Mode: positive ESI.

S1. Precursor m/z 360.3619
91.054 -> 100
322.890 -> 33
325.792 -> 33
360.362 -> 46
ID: The ion is C25H46N+. (p = 1.00). Elutes at 19.6 min. Energy setting: 50.
Assigned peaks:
91.054 C7H7+
360.362 C25H46N+ (precursor)

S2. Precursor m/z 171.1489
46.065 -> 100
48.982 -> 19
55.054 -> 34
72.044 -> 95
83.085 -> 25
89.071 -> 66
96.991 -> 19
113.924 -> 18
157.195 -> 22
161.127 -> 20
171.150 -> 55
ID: C9H18N2O, seen as [M+H]+; assigned to 3-Cyclohexyl-1,1-dimethylurea, CN(C)C(=O)NC1CCCCC1. (p = 0.90). Elutes at 19.6 min. Energy setting: 50.
Assigned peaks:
46.065 C2H8N+ (C7H11NO lost)
55.054 C4H7+ (C5H12N2O lost)
72.044 C3H6NO+ (C6H13N lost)
83.085 C6H11+ (*C1CCCCC1)
89.071 C3H9N2O+ (C6H10 lost)
171.150 C9H19N2O+ (precursor)
Candidates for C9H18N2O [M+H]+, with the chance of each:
3-Cyclohexyl-1,1-dimethylurea, CN(C)C(=O)NC1CCCCC1 (90%)
something else (10%)

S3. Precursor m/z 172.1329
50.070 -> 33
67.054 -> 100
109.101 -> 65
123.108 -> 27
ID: The ion is C9H18NO2+. (p = 0.99). Elutes at 19.6 min. Energy setting: 50.
Assigned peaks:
67.054 C5H7+ (C4H11NO2 lost)
109.101 C8H13+ (CH5NO2 lost)

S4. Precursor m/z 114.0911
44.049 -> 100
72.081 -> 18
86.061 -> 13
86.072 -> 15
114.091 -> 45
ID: The ion is C6H12NO+. (p = 0.97). Elutes at 19.6 min. Energy setting: 50.
Assigned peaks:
44.049 C2H6N+ (C4H6O lost)
72.081 C4H10N+ (C2H2O lost)
86.061 C4H8NO+ (C2H4 lost)
114.091 C6H12NO+ (precursor)

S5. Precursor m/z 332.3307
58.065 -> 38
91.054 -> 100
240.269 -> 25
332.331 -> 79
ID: Benzyl-dimethyl-tetradecylammonium, CCCCCCCCCCCCCC[N+](C)(C)Cc1ccccc1 or a close isomer (C23H42N, [M]+). Likely class: Benzene and substituted derivatives. (p = 0.97). Elutes at 19.6 min. Energy setting: 50.
Assigned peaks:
58.065 C3H8N+
91.054 C7H7+
240.269 C16H34N+ (C7H8 lost)
332.331 C23H42N+ (precursor)
Candidates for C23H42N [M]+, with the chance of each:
Benzyl-dimethyl-tetradecylammonium, CCCCCCCCCCCCCC[N+](C)(C)Cc1ccccc1 (97%)
something else (3%)

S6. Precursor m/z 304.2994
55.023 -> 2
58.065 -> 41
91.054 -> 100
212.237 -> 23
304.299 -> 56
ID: Benzododecinium, CCCCCCCCCCCC[N+](C)(C)Cc1ccccc1 or a close isomer (C21H38N, [M]+). Likely class: Benzene and substituted derivatives. (p = 0.97). Elutes at 19.6 min. Energy setting: 50.
Assigned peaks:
58.065 C3H8N+
91.054 C7H7+
212.237 C14H30N+ (C7H8 lost)
304.299 C21H38N+ (precursor)
Candidates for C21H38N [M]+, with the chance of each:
Benzododecinium, CCCCCCCCCCCC[N+](C)(C)Cc1ccccc1 (97%)
something else (3%)

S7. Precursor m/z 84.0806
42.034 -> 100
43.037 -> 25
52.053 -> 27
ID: The ion is C5H10N+. Possibly formed in the source. (p = 0.96). Elutes at 19.6 min. Energy setting: 50.
Assigned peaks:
42.034 C2H4N+ (C3H6 lost)

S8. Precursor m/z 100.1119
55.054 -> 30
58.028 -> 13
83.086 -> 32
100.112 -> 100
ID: The ion is C6H14N+. Likely class: Organonitrogen compounds. (p = 1.00). Elutes at 19.6 min. Energy setting: 50.
Assigned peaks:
55.054 C4H7+ (C2H7N lost)
83.086 C6H11+ (NH3 lost)
100.112 C6H14N+ (precursor)

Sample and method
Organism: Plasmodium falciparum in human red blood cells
MS platform: Thermo Orbitrap Exploris 240
Sample: dose: 41 µM; time: 8 h; strain: PfD7-GFP; material: red blood cells; health: infected; chromatography: HILIC; Atlantis Premier BEH Z-HILIC (100 x 2.1mm, 1.7um)
Dataset: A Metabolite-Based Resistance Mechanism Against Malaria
